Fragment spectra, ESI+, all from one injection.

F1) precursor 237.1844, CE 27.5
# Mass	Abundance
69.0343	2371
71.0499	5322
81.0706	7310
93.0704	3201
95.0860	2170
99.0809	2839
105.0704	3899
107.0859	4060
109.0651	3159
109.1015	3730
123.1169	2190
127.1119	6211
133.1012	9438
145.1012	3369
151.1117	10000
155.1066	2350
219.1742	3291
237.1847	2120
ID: Ion formula C15H25O2+; adduct and structure open. Confidence 1.00.
Assigned peaks: m/z 69.0343 C4H5O+ loss of C11H20O | m/z 71.0499 C4H7O+ loss of C11H18O | m/z 81.0706 C6H9+ loss of C9H16O2 | m/z 93.0704 C7H9+ loss of C8H16O2 | m/z 95.0860 C7H11+ loss of C8H14O2 | m/z 99.0809 C6H11O+ loss of C9H14O | m/z 105.0704 C8H9+ loss of C7H16O2 | m/z 107.0859 C8H11+ loss of C7H14O2 | m/z 109.0651 C7H9O+ loss of C8H16O | m/z 109.1015 C8H13+ loss of C7H12O2 | m/z 123.1169 C9H15+ loss of C6H10O2 | m/z 127.1119 C8H15O+ loss of C7H10O | m/z 133.1012 C10H13+ loss of C5H12O2 | m/z 151.1117 C10H15O+ loss of C5H10O | m/z 155.1066 C9H15O2+ loss of C6H10 | m/z 219.1742 C15H23O+ loss of H2O | m/z 237.1847 C15H25O2+ precursor

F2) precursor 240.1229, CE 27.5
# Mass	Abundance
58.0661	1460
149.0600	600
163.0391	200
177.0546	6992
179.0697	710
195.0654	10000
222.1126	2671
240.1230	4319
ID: Ion C12H18NO4+, likely [M+H]+ of C12H17NO4; structure open. Confidence 0.88.
Assigned peaks: m/z 58.0661 C3H8N+ loss of C9H10O4 | m/z 149.0600 C9H9O2+ loss of C3H9NO2 | m/z 177.0546 C10H9O3+ loss of C2H9NO | m/z 179.0697 C10H11O3+ loss of C2H7NO | m/z 195.0654 C10H11O4+ loss of C2H7N | m/z 222.1126 C12H16NO3+ loss of H2O | m/z 240.1230 C12H18NO4+ precursor

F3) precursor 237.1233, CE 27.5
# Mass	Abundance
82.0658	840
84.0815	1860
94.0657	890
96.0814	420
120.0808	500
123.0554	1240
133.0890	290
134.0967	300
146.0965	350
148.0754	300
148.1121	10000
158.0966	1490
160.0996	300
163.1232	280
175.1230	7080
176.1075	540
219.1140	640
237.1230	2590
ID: Ion formula C12H17N2O3+; adduct and structure open. Confidence 1.00.
Assigned peaks: m/z 82.0658 C5H8N+ loss of C7H9NO3 | m/z 84.0815 C5H10N+ loss of C7H7NO3 | m/z 94.0657 C6H8N+ loss of C6H9NO3 | m/z 96.0814 C6H10N+ loss of C6H7NO3 | m/z 120.0808 C8H10N+ loss of C4H7NO3 | m/z 123.0554 C6H7N2O+ loss of C6H10O2 | m/z 148.1121 C10H14N+ loss of C2H3NO3 | m/z 158.0966 C11H12N+ loss of CH5NO3 | m/z 175.1230 C11H15N2+ loss of CH2O3 | m/z 176.1075 C11H14NO+ loss of CH3NO2 | m/z 237.1230 C12H17N2O3+ precursor
Candidates for C12H18N2O4 [M+H-H2O]+, with the chance of each: pyrraline, NC(CCCCn1c(C=O)ccc1CO)C(=O)O, p=25% | other, p=75%

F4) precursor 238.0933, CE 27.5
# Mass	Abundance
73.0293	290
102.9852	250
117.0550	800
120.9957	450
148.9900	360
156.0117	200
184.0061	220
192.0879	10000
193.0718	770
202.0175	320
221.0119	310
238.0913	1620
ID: Ion C9H12N5O3+, likely [M+H]+ of C9H11N5O3; structure open. Confidence 0.94.
Assigned peaks: m/z 117.0550 C5H9O3+ loss of C4H3N5 | m/z 192.0879 C8H10N5O+ loss of CH2O2 | m/z 193.0718 C8H9N4O2+ loss of CH3NO | m/z 238.0913 C9H12N5O3+ precursor
Candidates for C9H11N5O3 [M+H]+, with the chance of each: 2-[(6-oxo-1,7-dihydropurin-2-yl)amino]butanoic acid, CCC(Nc1nc2nc[nH]c2c(=O)[nH]1)C(=O)O, p=23% | CC(C)(Nc1nc2nc[nH]c2c(=O)[nH]1)C(=O)O, p=3% | other, p=74%

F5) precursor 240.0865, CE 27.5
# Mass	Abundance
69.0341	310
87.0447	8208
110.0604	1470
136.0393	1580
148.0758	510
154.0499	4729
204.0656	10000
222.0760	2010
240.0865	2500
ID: Ion C11H14NO5+, likely [M+H]+ of C11H13NO5; structure open. Confidence 1.00.
Assigned peaks: m/z 87.0447 C4H7O2+ loss of C7H7NO3 | m/z 110.0604 C6H8NO+ loss of C5H6O4 | m/z 136.0393 C7H6NO2+ loss of C4H8O3 | m/z 148.0758 C9H10NO+ loss of C2H4O4 | m/z 154.0499 C7H8NO3+ loss of C4H6O2 | m/z 204.0656 C11H10NO3+ loss of 2 H2O | m/z 222.0760 C11H12NO4+ loss of H2O | m/z 240.0865 C11H14NO5+ precursor
Candidates for C11H13NO5 [M+H]+, with the chance of each: O=C(O)CCCNc1cc(C(=O)O)ccc1O (in silico), p=13% | Nc1ccc(C(=O)O)cc1OCCCC(=O)O (in silico), p=4% | other, p=83%

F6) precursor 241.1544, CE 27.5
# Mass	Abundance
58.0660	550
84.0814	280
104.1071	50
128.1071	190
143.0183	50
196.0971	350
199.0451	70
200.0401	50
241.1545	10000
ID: Ion formula C12H21N2O3+; adduct and structure open. Confidence 1.00.
Assigned peaks: m/z 58.0660 C3H8N+ loss of C9H13NO3 | m/z 84.0814 C5H10N+ loss of C7H11NO3 | m/z 104.1071 C5H14NO+ loss of C7H7NO2 | m/z 128.1071 C7H14NO+ loss of C5H7NO2 | m/z 196.0971 C10H14NO3+ loss of C2H7N | m/z 241.1545 C12H21N2O3+ precursor
Candidates, with the chance of each: N,N-dimethyl-prolyl-proline, C[N+]1(C)CCCC1C(=O)N1CCCC1C(=O)O as [M]+, p=30% | CN(C)CCC=CC(=O)N1CCCC1C(=O)O as [M+H]+ (in silico), p=3% | other, p=67%

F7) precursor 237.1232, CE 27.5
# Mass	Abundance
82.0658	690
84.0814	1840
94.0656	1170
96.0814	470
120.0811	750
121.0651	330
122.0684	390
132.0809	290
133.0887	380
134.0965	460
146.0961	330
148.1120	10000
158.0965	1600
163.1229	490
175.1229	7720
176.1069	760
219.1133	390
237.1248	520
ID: Ion formula C12H17N2O3+; adduct and structure open. Confidence 1.00.
Assigned peaks: m/z 82.0658 C5H8N+ loss of C7H9NO3 | m/z 84.0814 C5H10N+ loss of C7H7NO3 | m/z 94.0656 C6H8N+ loss of C6H9NO3 | m/z 96.0814 C6H10N+ loss of C6H7NO3 | m/z 120.0811 C8H10N+ loss of C4H7NO3 | m/z 134.0965 C9H12N+ loss of C3H5NO3 | m/z 148.1120 C10H14N+ loss of C2H3NO3 | m/z 158.0965 C11H12N+ loss of CH5NO3 | m/z 163.1229 C10H15N2+ loss of C2H2O3 | m/z 175.1229 C11H15N2+ loss of CH2O3 | m/z 176.1069 C11H14NO+ loss of CH3NO2 | m/z 237.1248 C12H17N2O3+ precursor
Candidates for C12H18N2O4 [M+H-H2O]+, with the chance of each: pyrraline, NC(CCCCn1c(C=O)ccc1CO)C(=O)O, p=25% | other, p=75%

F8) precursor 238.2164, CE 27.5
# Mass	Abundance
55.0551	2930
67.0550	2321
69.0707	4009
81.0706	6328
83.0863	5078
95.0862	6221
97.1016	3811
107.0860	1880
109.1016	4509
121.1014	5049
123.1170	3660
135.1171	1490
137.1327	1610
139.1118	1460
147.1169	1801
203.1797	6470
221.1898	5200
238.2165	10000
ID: Ion formula C15H28NO+; adduct and structure open. Confidence 0.97.
Assigned peaks: m/z 55.0551 C4H7+ loss of C11H21NO | m/z 67.0550 C5H7+ loss of C10H21NO | m/z 69.0707 C5H9+ loss of C10H19NO | m/z 81.0706 C6H9+ loss of C9H19NO | m/z 83.0863 C6H11+ loss of C9H17NO | m/z 95.0862 C7H11+ loss of C8H17NO | m/z 97.1016 C7H13+ loss of C8H15NO | m/z 107.0860 C8H11+ loss of C7H17NO | m/z 109.1016 C8H13+ loss of C7H15NO | m/z 121.1014 C9H13+ loss of C6H15NO | m/z 123.1170 C9H15+ loss of C6H13NO | m/z 135.1171 C10H15+ loss of C5H13NO | m/z 137.1327 C10H17+ loss of C5H11NO | m/z 139.1118 C9H15O+ loss of C6H13N | m/z 203.1797 C15H23+ loss of H2O + NH3 | m/z 221.1898 C15H25O+ loss of NH3 | m/z 238.2165 C15H28NO+ precursor

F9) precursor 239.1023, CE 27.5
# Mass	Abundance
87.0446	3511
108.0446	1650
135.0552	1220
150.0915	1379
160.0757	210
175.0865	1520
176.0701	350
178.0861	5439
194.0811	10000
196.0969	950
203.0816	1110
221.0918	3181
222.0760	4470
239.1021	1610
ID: Ion formula C11H15N2O4+; adduct and structure open. Confidence 0.99.
Assigned peaks: m/z 87.0446 C4H7O2+ loss of C7H8N2O2 | m/z 108.0446 C6H6NO+ loss of C5H9NO3 | m/z 135.0552 C7H7N2O+ loss of C4H8O3 | m/z 150.0915 C9H12NO+ loss of C2H3NO3 | m/z 175.0865 C10H11N2O+ loss of CH2O2 + H2O | m/z 178.0861 C10H12NO2+ loss of CH3NO2 | m/z 194.0811 C10H12NO3+ loss of CH3NO | m/z 196.0969 C10H14NO3+ loss of HNCO | m/z 203.0816 C11H11N2O2+ loss of 2 H2O | m/z 221.0918 C11H13N2O3+ loss of H2O | m/z 222.0760 C11H12NO4+ loss of NH3 | m/z 239.1021 C11H15N2O4+ precursor

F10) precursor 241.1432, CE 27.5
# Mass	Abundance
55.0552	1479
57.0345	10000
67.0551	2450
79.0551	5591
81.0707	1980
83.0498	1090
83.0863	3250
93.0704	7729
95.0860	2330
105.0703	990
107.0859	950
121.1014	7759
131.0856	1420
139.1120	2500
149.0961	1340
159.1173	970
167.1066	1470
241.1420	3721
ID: Ion formula C13H21O4+; adduct and structure open. Confidence 0.99.
Assigned peaks: m/z 55.0552 C4H7+ loss of C9H14O4 | m/z 57.0345 C3H5O+ loss of C10H16O3 | m/z 67.0551 C5H7+ loss of C8H14O4 | m/z 79.0551 C6H7+ loss of C7H14O4 | m/z 81.0707 C6H9+ loss of C7H12O4 | m/z 83.0498 C5H7O+ loss of C8H14O3 | m/z 83.0863 C6H11+ loss of C7H10O4 | m/z 93.0704 C7H9+ loss of C6H12O4 | m/z 95.0860 C7H11+ loss of C6H10O4 | m/z 105.0703 C8H9+ loss of C5H12O4 | m/z 107.0859 C8H11+ loss of C5H10O4 | m/z 121.1014 C9H13+ loss of C4H8O4 | m/z 131.0856 C10H11+ loss of C3H10O4 | m/z 139.1120 C9H15O+ loss of C4H6O3 | m/z 149.0961 C10H13O+ loss of C3H8O3 | m/z 159.1173 C12H15+ loss of CH6O4 | m/z 167.1066 C10H15O2+ loss of C3H6O2 | m/z 241.1420 C13H21O4+ precursor

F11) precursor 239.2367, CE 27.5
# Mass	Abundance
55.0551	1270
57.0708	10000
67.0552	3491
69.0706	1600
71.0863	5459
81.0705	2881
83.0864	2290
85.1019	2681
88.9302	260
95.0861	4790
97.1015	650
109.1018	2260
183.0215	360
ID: Ion formula C16H31O+; adduct and structure open. Class: Fatty Acyls. Confidence 1.00.
Assigned peaks: m/z 55.0551 C4H7+ loss of C12H24O | m/z 57.0708 C4H9+ loss of C12H22O | m/z 67.0552 C5H7+ loss of C11H24O | m/z 69.0706 C5H9+ loss of C11H22O | m/z 71.0863 C5H11+ loss of C11H20O | m/z 81.0705 C6H9+ loss of C10H22O | m/z 83.0864 C6H11+ loss of C10H20O | m/z 85.1019 C6H13+ loss of C10H18O | m/z 95.0861 C7H11+ loss of C9H20O | m/z 97.1015 C7H13+ loss of C9H18O | m/z 109.1018 C8H13+ loss of C8H18O

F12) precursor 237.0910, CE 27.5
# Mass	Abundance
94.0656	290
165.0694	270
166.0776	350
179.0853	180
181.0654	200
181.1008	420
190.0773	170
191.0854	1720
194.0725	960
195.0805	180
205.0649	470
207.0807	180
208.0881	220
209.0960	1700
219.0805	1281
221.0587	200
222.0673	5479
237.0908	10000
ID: Ion formula C16H13O2+; adduct and structure open. Confidence 1.00.
Assigned peaks: m/z 165.0694 C13H9+ loss of C3H4O2 | m/z 181.1008 C14H13+ loss of C2O2 | m/z 191.0854 C15H11+ loss of CH2O2 | m/z 194.0725 C14H10O+• | m/z 205.0649 C15H9O+ loss of CH4O | m/z 209.0960 C15H13O+ loss of CO | m/z 219.0805 C16H11O+ loss of H2O | m/z 222.0673 C15H10O2+• | m/z 237.0908 C16H13O2+ precursor

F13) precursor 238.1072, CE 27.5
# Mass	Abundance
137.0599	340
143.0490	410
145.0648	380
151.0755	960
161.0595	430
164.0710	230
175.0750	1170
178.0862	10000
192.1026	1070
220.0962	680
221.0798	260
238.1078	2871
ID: Ion C12H16NO4+, likely [M+H]+ of C12H15NO4; structure open. Confidence 0.87.
Assigned peaks: m/z 143.0490 C10H7O+ loss of C2H9NO3 | m/z 151.0755 C9H11O2+ loss of C3H5NO2 | m/z 161.0595 C10H9O2+ loss of C2H7NO2 | m/z 175.0750 C11H11O2+ loss of CH5NO2 | m/z 178.0862 C10H12NO2+ loss of C2H4O2 | m/z 192.1026 C11H14NO2+ loss of CH2O2 | m/z 220.0962 C12H14NO3+ loss of H2O | m/z 238.1078 C12H16NO4+ precursor

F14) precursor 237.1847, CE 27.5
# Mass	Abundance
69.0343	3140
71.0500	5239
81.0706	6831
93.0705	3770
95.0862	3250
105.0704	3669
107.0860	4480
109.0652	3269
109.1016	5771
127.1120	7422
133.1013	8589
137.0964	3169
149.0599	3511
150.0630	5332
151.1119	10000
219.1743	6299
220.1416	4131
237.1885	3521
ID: Ion formula C15H25O2+; adduct and structure open. Confidence 1.00.
Assigned peaks: m/z 69.0343 C4H5O+ loss of C11H20O | m/z 71.0500 C4H7O+ loss of C11H18O | m/z 81.0706 C6H9+ loss of C9H16O2 | m/z 93.0705 C7H9+ loss of C8H16O2 | m/z 95.0862 C7H11+ loss of C8H14O2 | m/z 105.0704 C8H9+ loss of C7H16O2 | m/z 107.0860 C8H11+ loss of C7H14O2 | m/z 109.0652 C7H9O+ loss of C8H16O | m/z 109.1016 C8H13+ loss of C7H12O2 | m/z 127.1120 C8H15O+ loss of C7H10O | m/z 133.1013 C10H13+ loss of C5H12O2 | m/z 137.0964 C9H13O+ loss of C6H12O | m/z 151.1119 C10H15O+ loss of C5H10O | m/z 219.1743 C15H23O+ loss of H2O

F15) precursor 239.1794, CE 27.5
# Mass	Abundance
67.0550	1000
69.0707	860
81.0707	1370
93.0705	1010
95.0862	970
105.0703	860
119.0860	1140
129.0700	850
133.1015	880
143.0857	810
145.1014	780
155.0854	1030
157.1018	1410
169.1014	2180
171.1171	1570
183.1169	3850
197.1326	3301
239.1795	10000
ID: Ion formula C18H23+; adduct and structure open. Confidence 0.96.
Assigned peaks: m/z 67.0550 C5H7+ loss of C13H16 | m/z 69.0707 C5H9+ loss of C13H14 | m/z 81.0707 C6H9+ loss of C12H14 | m/z 93.0705 C7H9+ loss of C11H14 | m/z 95.0862 C7H11+ loss of C11H12 | m/z 105.0703 C8H9+ loss of C10H14 | m/z 119.0860 C9H11+ loss of C9H12 | m/z 129.0700 C10H9+ loss of C8H14 | m/z 133.1015 C10H13+ loss of C8H10 | m/z 143.0857 C11H11+ loss of C7H12 | m/z 145.1014 C11H13+ loss of C7H10 | m/z 155.0854 C12H11+ loss of C6H12 | m/z 157.1018 C12H13+ loss of C6H10 | m/z 169.1014 C13H13+ loss of C5H10 | m/z 171.1171 C13H15+ loss of C5H8 | m/z 183.1169 C14H15+ loss of C4H8 | m/z 197.1326 C15H17+ loss of C3H6 | m/z 239.1795 C18H23+ precursor

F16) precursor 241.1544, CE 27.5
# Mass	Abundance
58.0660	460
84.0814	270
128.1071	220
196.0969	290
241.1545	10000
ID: Ion formula C12H21N2O3+; adduct and structure open. Confidence 1.00.
Assigned peaks: m/z 58.0660 C3H8N+ loss of C9H13NO3 | m/z 84.0814 C5H10N+ loss of C7H11NO3 | m/z 128.1071 C7H14NO+ loss of C5H7NO2 | m/z 196.0969 C10H14NO3+ loss of C2H7N | m/z 241.1545 C12H21N2O3+ precursor
Candidates, with the chance of each: N,N-dimethyl-prolyl-proline, C[N+]1(C)CCCC1C(=O)N1CCCC1C(=O)O as [M]+, p=30% | CN(C)CCC=CC(=O)N1CCCC1C(=O)O as [M+H]+ (in silico), p=3% | other, p=67%

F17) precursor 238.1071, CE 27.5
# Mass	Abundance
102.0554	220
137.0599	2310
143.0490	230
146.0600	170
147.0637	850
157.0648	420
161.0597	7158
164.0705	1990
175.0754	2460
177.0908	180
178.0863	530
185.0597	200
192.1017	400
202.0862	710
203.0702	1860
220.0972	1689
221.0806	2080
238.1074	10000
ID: Ion formula C12H16NO4+; adduct and structure open. Confidence 1.00.
Assigned peaks: m/z 137.0599 C8H9O2+ loss of C4H7NO2 | m/z 157.0648 C11H9O+ loss of CH7NO3 | m/z 161.0597 C10H9O2+ loss of C2H7NO2 | m/z 164.0705 C9H10NO2+ loss of C3H6O2 | m/z 175.0754 C11H11O2+ loss of CH5NO2 | m/z 178.0863 C10H12NO2+ loss of C2H4O2 | m/z 192.1017 C11H14NO2+ loss of CH2O2 | m/z 202.0862 C12H12NO2+ loss of 2 H2O | m/z 203.0702 C12H11O3+ loss of H2O + NH3 | m/z 220.0972 C12H14NO3+ loss of H2O | m/z 221.0806 C12H13O4+ loss of NH3 | m/z 238.1074 C12H16NO4+ precursor

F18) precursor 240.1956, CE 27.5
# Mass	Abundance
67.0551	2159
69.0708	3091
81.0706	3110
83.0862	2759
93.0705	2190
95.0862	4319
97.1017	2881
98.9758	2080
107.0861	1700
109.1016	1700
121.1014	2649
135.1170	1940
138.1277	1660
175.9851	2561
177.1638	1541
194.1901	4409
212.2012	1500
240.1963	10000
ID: Ion formula C14H26NO2+; adduct and structure open. Confidence 1.00.
Assigned peaks: m/z 67.0551 C5H7+ loss of C9H19NO2 | m/z 69.0708 C5H9+ loss of C9H17NO2 | m/z 81.0706 C6H9+ loss of C8H17NO2 | m/z 83.0862 C6H11+ loss of C8H15NO2 | m/z 93.0705 C7H9+ loss of C7H17NO2 | m/z 95.0862 C7H11+ loss of C7H15NO2 | m/z 97.1017 C7H13+ loss of C7H13NO2 | m/z 107.0861 C8H11+ loss of C6H15NO2 | m/z 109.1016 C8H13+ loss of C6H13NO2 | m/z 121.1014 C9H13+ loss of C5H13NO2 | m/z 135.1170 C10H15+ loss of C4H11NO2 | m/z 138.1277 C9H16N+ loss of C5H10O2 | m/z 177.1638 C13H21+ loss of CH5NO2 | m/z 194.1901 C13H24N+ loss of CH2O2 | m/z 212.2012 C13H26NO+ loss of CO | m/z 240.1963 C14H26NO2+ precursor
Candidates, with the chance of each: 14-amino-14-oxotetradecanoic acid, NC(=O)CCCCCCCCCCCCC(=O)O as [M+H-H2O]+ (in silico), p=11% | azacyclopentadecane-2,15-dione, O=C1CCCCCCCCCCCCC(=O)N1 as [M+H]+, p=9% | 13-cyanotridecanoic acid, N#CCCCCCCCCCCCCC(=O)O as [M+H]+, p=5% | other, p=75%

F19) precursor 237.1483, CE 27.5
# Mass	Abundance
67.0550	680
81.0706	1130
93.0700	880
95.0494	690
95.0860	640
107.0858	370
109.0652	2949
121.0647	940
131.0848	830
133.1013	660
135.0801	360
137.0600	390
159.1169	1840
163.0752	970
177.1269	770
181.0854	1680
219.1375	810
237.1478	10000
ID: Level 3: related to the [M+H]+ ion of Jasmonic acid, CCC=CCC1C(=O)CCC1CC(=O)O, with +C2H2 (+26.0157 Da). Ion C14H21O3+, neutral C14H20O3. The link is tentative.
Assigned peaks: m/z 67.0550 C5H7+ loss of C9H14O3 | m/z 81.0706 C6H9+ loss of C8H12O3 | m/z 93.0700 C7H9+ loss of C7H12O3 | m/z 95.0494 C6H7O+ loss of C8H14O2 | m/z 95.0860 C7H11+ loss of C7H10O3 | m/z 107.0858 C8H11+ loss of C6H10O3 | m/z 109.0652 C7H9O+ loss of C7H12O2 | m/z 121.0647 C8H9O+ loss of C6H12O2 | m/z 131.0848 C10H11+ loss of C4H10O3 | m/z 133.1013 C10H13+ loss of C4H8O3 | m/z 135.0801 C9H11O+ loss of C5H10O2 | m/z 137.0600 C8H9O2+ loss of C6H12O | m/z 159.1169 C12H15+ loss of C2H6O3 | m/z 163.0752 C10H11O2+ loss of C4H10O | m/z 177.1269 C12H17O+ loss of C2H4O2 | m/z 181.0854 C10H13O3+ loss of C4H8 | m/z 237.1478 C14H21O3+ precursor

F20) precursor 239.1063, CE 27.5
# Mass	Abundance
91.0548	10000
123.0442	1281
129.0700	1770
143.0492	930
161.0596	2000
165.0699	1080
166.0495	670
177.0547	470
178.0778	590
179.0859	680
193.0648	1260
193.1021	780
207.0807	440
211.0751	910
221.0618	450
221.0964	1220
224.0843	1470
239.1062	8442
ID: Ion formula C16H15O2+; adduct and structure open. Confidence 0.97.
Assigned peaks: m/z 91.0548 C7H7+ loss of C9H8O2 | m/z 123.0442 C7H7O2+ loss of C9H8 | m/z 129.0700 C10H9+ loss of C6H6O2 | m/z 143.0492 C10H7O+ loss of C6H8O | m/z 161.0596 C10H9O2+ loss of C6H6 | m/z 165.0699 C13H9+ loss of C3H6O2 | m/z 179.0859 C14H11+ loss of C2H4O2 | m/z 193.0648 C14H9O+ loss of C2H6O | m/z 193.1021 C15H13+ loss of CH2O2 | m/z 207.0807 C15H11O+ loss of CH4O | m/z 211.0751 C14H11O2+ loss of C2H4 | m/z 221.0964 C16H13O+ loss of H2O | m/z 224.0843 C15H12O2+• | m/z 239.1062 C16H15O2+ precursor

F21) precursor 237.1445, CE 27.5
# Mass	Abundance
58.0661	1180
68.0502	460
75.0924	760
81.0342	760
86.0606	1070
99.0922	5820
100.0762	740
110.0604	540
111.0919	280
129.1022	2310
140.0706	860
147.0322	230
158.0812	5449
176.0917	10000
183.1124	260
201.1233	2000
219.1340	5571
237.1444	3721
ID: Ion C9H21N2O5+, likely [M+H]+ of C9H20N2O5; structure open. Confidence 0.98.
Assigned peaks: m/z 58.0661 C3H8N+ loss of C6H13NO5 | m/z 68.0502 C4H6N+ loss of C5H15NO5 | m/z 75.0924 C3H11N2+ loss of C6H10O5 | m/z 81.0342 C5H5O+ loss of C4H16N2O4 | m/z 86.0606 C4H8NO+ loss of C5H13NO4 | m/z 99.0922 C5H11N2+ loss of C4H10O5 | m/z 100.0762 C5H10NO+ loss of C4H11NO4 | m/z 110.0604 C6H8NO+ loss of C3H13NO4 | m/z 129.1022 C6H13N2O+ loss of C3H8O4 | m/z 140.0706 C7H10NO2+ loss of C2H11NO3 | m/z 158.0812 C7H12NO3+ loss of C2H9NO2 | m/z 176.0917 C7H14NO4+ loss of C2H7NO | m/z 201.1233 C9H17N2O3+ loss of 2 H2O | m/z 219.1340 C9H19N2O4+ loss of H2O | m/z 237.1444 C9H21N2O5+ precursor

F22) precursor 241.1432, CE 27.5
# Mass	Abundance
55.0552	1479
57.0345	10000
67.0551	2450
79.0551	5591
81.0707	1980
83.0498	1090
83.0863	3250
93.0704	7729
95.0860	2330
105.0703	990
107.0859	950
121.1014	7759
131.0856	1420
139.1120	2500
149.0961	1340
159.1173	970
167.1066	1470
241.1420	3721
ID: Ion formula C13H21O4+; adduct and structure open. Confidence 0.99.
Assigned peaks: m/z 55.0552 C4H7+ loss of C9H14O4 | m/z 57.0345 C3H5O+ loss of C10H16O3 | m/z 67.0551 C5H7+ loss of C8H14O4 | m/z 79.0551 C6H7+ loss of C7H14O4 | m/z 81.0707 C6H9+ loss of C7H12O4 | m/z 83.0498 C5H7O+ loss of C8H14O3 | m/z 83.0863 C6H11+ loss of C7H10O4 | m/z 93.0704 C7H9+ loss of C6H12O4 | m/z 95.0860 C7H11+ loss of C6H10O4 | m/z 105.0703 C8H9+ loss of C5H12O4 | m/z 107.0859 C8H11+ loss of C5H10O4 | m/z 121.1014 C9H13+ loss of C4H8O4 | m/z 131.0856 C10H11+ loss of C3H10O4 | m/z 139.1120 C9H15O+ loss of C4H6O3 | m/z 149.0961 C10H13O+ loss of C3H8O3 | m/z 159.1173 C12H15+ loss of CH6O4 | m/z 167.1066 C10H15O2+ loss of C3H6O2 | m/z 241.1420 C13H21O4+ precursor

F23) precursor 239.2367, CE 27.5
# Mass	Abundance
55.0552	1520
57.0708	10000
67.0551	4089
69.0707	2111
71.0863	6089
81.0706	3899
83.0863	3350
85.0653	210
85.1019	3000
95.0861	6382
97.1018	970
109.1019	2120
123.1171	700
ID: Ion formula C16H31O+; adduct and structure open. Class: Fatty Acyls. Confidence 1.00.
Assigned peaks: m/z 55.0552 C4H7+ loss of C12H24O | m/z 57.0708 C4H9+ loss of C12H22O | m/z 67.0551 C5H7+ loss of C11H24O | m/z 69.0707 C5H9+ loss of C11H22O | m/z 71.0863 C5H11+ loss of C11H20O | m/z 81.0706 C6H9+ loss of C10H22O | m/z 83.0863 C6H11+ loss of C10H20O | m/z 85.1019 C6H13+ loss of C10H18O | m/z 95.0861 C7H11+ loss of C9H20O | m/z 97.1018 C7H13+ loss of C9H18O | m/z 109.1019 C8H13+ loss of C8H18O | m/z 123.1171 C9H15+ loss of C7H16O

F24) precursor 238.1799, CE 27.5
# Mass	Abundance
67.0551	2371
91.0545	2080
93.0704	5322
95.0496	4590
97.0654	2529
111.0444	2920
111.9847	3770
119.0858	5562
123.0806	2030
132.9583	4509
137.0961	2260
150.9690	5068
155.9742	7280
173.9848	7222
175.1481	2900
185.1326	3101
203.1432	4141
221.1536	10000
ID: Ion formula C14H24NO2+; adduct and structure open. Confidence 0.94.
Assigned peaks: m/z 67.0551 C5H7+ loss of C9H17NO2 | m/z 91.0545 C7H7+ loss of C7H17NO2 | m/z 93.0704 C7H9+ loss of C7H15NO2 | m/z 95.0496 C6H7O+ loss of C8H17NO | m/z 97.0654 C6H9O+ loss of C8H15NO | m/z 111.0444 C6H7O2+ loss of C8H17N | m/z 119.0858 C9H11+ loss of C5H13NO2 | m/z 123.0806 C8H11O+ loss of C6H13NO | m/z 137.0961 C9H13O+ loss of C5H11NO | m/z 175.1481 C13H19+ loss of CH5NO2 | m/z 185.1326 C14H17+ loss of 2 H2O + NH3 | m/z 203.1432 C14H19O+ loss of H2O + NH3 | m/z 221.1536 C14H21O2+ loss of NH3

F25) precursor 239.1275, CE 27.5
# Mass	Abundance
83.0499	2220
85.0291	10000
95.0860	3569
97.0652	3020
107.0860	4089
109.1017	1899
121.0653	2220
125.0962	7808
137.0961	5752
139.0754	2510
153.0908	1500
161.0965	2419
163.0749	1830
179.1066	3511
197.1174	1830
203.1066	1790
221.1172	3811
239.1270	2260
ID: Ion C13H19O4+, likely [M+H]+ of C13H18O4; structure open. Confidence 0.96.
Assigned peaks: m/z 83.0499 C5H7O+ loss of C8H12O3 | m/z 85.0291 C4H5O2+ loss of C9H14O2 | m/z 95.0860 C7H11+ loss of C6H8O4 | m/z 97.0652 C6H9O+ loss of C7H10O3 | m/z 107.0860 C8H11+ loss of C5H8O4 | m/z 109.1017 C8H13+ loss of C5H6O4 | m/z 121.0653 C8H9O+ loss of C5H10O3 | m/z 125.0962 C8H13O+ loss of C5H6O3 | m/z 137.0961 C9H13O+ loss of C4H6O3 | m/z 139.0754 C8H11O2+ loss of C5H8O2 | m/z 153.0908 C9H13O2+ loss of C4H6O2 | m/z 161.0965 C11H13O+ loss of C2H6O3 | m/z 163.0749 C10H11O2+ loss of C3H8O2 | m/z 179.1066 C11H15O2+ loss of C2H4O2 | m/z 197.1174 C11H17O3+ loss of C2H2O | m/z 203.1066 C13H15O2+ loss of 2 H2O | m/z 221.1172 C13H17O3+ loss of H2O | m/z 239.1270 C13H19O4+ precursor

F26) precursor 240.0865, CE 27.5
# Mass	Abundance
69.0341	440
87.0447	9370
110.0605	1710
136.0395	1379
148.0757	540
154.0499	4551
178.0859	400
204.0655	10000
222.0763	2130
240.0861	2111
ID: Ion C11H14NO5+, likely [M+H]+ of C11H13NO5; structure open. Confidence 1.00.
Assigned peaks: m/z 69.0341 C4H5O+ loss of C7H9NO4 | m/z 87.0447 C4H7O2+ loss of C7H7NO3 | m/z 110.0605 C6H8NO+ loss of C5H6O4 | m/z 136.0395 C7H6NO2+ loss of C4H8O3 | m/z 148.0757 C9H10NO+ loss of C2H4O4 | m/z 154.0499 C7H8NO3+ loss of C4H6O2 | m/z 178.0859 C10H12NO2+ loss of CH2O3 | m/z 204.0655 C11H10NO3+ loss of 2 H2O | m/z 222.0763 C11H12NO4+ loss of H2O | m/z 240.0861 C11H14NO5+ precursor
Candidates for C11H13NO5 [M+H]+, with the chance of each: O=C(O)CCCNc1cc(C(=O)O)ccc1O (in silico), p=13% | Nc1ccc(C(=O)O)cc1OCCCC(=O)O (in silico), p=4% | other, p=83%

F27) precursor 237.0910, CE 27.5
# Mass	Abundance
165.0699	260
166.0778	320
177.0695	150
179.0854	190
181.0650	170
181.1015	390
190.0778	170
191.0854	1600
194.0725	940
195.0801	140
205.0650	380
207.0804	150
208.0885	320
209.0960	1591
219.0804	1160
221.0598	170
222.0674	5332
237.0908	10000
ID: Ion formula C16H13O2+; adduct and structure open. Confidence 1.00.
Assigned peaks: m/z 165.0699 C13H9+ loss of C3H4O2 | m/z 181.1015 C14H13+ loss of C2O2 | m/z 191.0854 C15H11+ loss of CH2O2 | m/z 194.0725 C14H10O+• | m/z 205.0650 C15H9O+ loss of CH4O | m/z 209.0960 C15H13O+ loss of CO | m/z 219.0804 C16H11O+ loss of H2O | m/z 222.0674 C15H10O2+• | m/z 237.0908 C16H13O2+ precursor

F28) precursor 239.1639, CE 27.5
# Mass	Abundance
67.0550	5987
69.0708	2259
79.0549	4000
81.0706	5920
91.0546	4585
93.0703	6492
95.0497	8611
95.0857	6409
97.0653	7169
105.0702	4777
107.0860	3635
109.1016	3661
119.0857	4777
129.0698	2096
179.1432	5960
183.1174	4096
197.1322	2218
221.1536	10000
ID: Ion formula C14H23O3+; adduct and structure open. Confidence 0.99.
Assigned peaks: m/z 67.0550 C5H7+ loss of C9H16O3 | m/z 69.0708 C5H9+ loss of C9H14O3 | m/z 79.0549 C6H7+ loss of C8H16O3 | m/z 81.0706 C6H9+ loss of C8H14O3 | m/z 91.0546 C7H7+ loss of C7H16O3 | m/z 93.0703 C7H9+ loss of C7H14O3 | m/z 95.0497 C6H7O+ loss of C8H16O2 | m/z 95.0857 C7H11+ loss of C7H12O3 | m/z 97.0653 C6H9O+ loss of C8H14O2 | m/z 105.0702 C8H9+ loss of C6H14O3 | m/z 107.0860 C8H11+ loss of C6H12O3 | m/z 109.1016 C8H13+ loss of C6H10O3 | m/z 119.0857 C9H11+ loss of C5H12O3 | m/z 129.0698 C10H9+ loss of C4H14O3 | m/z 179.1432 C12H19O+ loss of C2H4O2 | m/z 221.1536 C14H21O2+ loss of H2O

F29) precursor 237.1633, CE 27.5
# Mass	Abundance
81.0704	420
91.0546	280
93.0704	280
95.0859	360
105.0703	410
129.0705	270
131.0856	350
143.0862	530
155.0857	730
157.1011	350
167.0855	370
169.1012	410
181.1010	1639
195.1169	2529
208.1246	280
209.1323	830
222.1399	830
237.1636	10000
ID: Ion formula C18H21+; adduct and structure open. Confidence 1.00.
Assigned peaks: m/z 81.0704 C6H9+ loss of C12H12 | m/z 91.0546 C7H7+ loss of C11H14 | m/z 93.0704 C7H9+ loss of C11H12 | m/z 95.0859 C7H11+ loss of C11H10 | m/z 105.0703 C8H9+ loss of C10H12 | m/z 129.0705 C10H9+ loss of C8H12 | m/z 131.0856 C10H11+ loss of C8H10 | m/z 143.0862 C11H11+ loss of C7H10 | m/z 155.0857 C12H11+ loss of C6H10 | m/z 157.1011 C12H13+ loss of C6H8 | m/z 167.0855 C13H11+ loss of C5H10 | m/z 169.1012 C13H13+ loss of C5H8 | m/z 181.1010 C14H13+ loss of C4H8 | m/z 195.1169 C15H15+ loss of C3H6 | m/z 208.1246 C16H16+• | m/z 209.1323 C16H17+ loss of C2H4 | m/z 222.1399 C17H18+• | m/z 237.1636 C18H21+ precursor

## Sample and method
Study organism: Coptis chinensis
Acquired on: Q Exactive
Project: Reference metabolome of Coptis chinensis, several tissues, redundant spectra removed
